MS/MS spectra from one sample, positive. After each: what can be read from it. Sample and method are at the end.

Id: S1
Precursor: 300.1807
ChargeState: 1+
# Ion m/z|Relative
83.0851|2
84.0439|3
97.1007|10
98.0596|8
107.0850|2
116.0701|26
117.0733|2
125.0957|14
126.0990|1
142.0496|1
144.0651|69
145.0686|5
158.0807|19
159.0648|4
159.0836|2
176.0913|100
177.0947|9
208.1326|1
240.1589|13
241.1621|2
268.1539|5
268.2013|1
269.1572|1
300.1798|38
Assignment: The ion is C15H26NO5+. (p = 0.99). Observed at 7.3 min.
Peak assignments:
97.1007 = C7H13+
98.0596 = C5H8NO+
116.0701 = C5H10NO2+
125.0957 = C8H13O+
144.0651 = C6H10NO3+
158.0807 = C7H12NO3+
159.0648 = C7H11O4+
176.0913 = C7H14NO4+
240.1589 = C13H22NO3+ (C2H4O2 lost)
268.1539 = C14H22NO4+ (CH4O lost)
300.1798 = C15H26NO5+ precursor

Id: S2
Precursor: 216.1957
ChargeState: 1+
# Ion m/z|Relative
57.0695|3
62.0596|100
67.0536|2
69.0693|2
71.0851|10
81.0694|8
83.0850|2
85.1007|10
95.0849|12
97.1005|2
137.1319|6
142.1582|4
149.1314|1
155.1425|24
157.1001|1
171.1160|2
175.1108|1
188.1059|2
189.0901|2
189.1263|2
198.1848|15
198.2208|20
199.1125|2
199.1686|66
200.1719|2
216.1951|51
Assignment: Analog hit: N-lauroylethanolamine | CCCCCCCCCCCC(=O)NCCO | [M+H]+ | delta -28.0313 | -C2H4. (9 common, 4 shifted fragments) Likely C12H25NO2, observed as [M+H]+. Suggests C2H4 fewer (chain two carbons shorter). The formula is firmer than the structure. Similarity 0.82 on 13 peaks. Observed at 7.5 min.
Peak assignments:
57.0695 = C4H9+
62.0596 = C2H8NO+
67.0536 = C5H7+
69.0693 = C5H9+
71.0851 = C5H11+
81.0694 = C6H9+
83.0850 = C6H11+
85.1007 = C6H13+
95.0849 = C7H11+
97.1005 = C7H13+
155.1425 = C10H19O+ (C2H7NO lost)
198.1848 = C12H24NO+ (H2O lost)
199.1686 = C12H23O2+ (NH3 lost)
216.1951 = C12H26NO2+ precursor

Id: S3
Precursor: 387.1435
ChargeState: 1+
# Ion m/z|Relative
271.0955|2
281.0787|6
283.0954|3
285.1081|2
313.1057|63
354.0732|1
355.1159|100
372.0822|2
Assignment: The ion is C21H23O7+. (p = 0.98). Observed at 7.6 min.
Peak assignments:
281.0787 = C17H13O4+
313.1057 = C18H17O5+ (C3H6O2 lost)
355.1159 = C20H19O6+ (CH4O lost)

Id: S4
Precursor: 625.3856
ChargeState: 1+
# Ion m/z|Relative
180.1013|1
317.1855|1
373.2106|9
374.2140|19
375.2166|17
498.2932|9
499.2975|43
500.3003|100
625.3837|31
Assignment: Unassigned. Observed at 7.8 min.

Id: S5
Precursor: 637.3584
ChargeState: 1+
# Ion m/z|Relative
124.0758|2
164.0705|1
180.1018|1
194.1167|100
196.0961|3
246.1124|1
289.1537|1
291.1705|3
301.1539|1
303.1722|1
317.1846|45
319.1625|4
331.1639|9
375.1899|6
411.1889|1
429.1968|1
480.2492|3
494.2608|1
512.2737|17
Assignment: C35H49N4O7+; most likely C35H48N4O7 as [M+H]+. No structure assigned. Class: Tetrapyrroles and derivatives. (p = 0.95). Observed at 7.8 min.
Peak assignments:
194.1167 = C11H16NO2+
317.1846 = C18H25N2O3+
331.1639 = C18H23N2O4+
375.1899 = C20H27N2O5+
512.2737 = C28H38N3O6+

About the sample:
Source given for the study: environmental samples
MS platform: LTQ Orbitrap Elite
This injection: site: Tijuana River; latitude and longitude as deposited: 32.55 N, 117.08 W; material: seawater or river water; extract: PPL solid-phase extraction; method: LC-MS/MS positive mode, LTQ Orbitrap Elite; setting: river water (Tijuana River)
Study: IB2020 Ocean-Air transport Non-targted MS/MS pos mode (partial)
